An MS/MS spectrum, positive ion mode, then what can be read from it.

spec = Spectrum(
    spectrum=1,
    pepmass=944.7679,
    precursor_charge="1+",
    peaks={311.2446: 3, 337.2709: 5, 597.5507: 12, 599.4874: 100, 600.2513: 2, 601.4833: (4, "C38H65O5+"), 623.5046: (20, "C41H67O4+"), 625.5142: 5, 647.5038: (27, "C43H67O4+"), 649.5107: 4, 909.7476: 5, 927.0497: 4, 927.7745: 52, 944.7708: (2, "C61H102NO6+ precursor")}
)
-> [M+NH4]+ of TG 58:10, C61H98O6 (rule-based lipid annotation). Eluted at 26.4 min.

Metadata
Instrument: LTQ Velos ETD
Method: LC-MS/MS lipidomics, positive mode
Run type: pooled QC
Dataset: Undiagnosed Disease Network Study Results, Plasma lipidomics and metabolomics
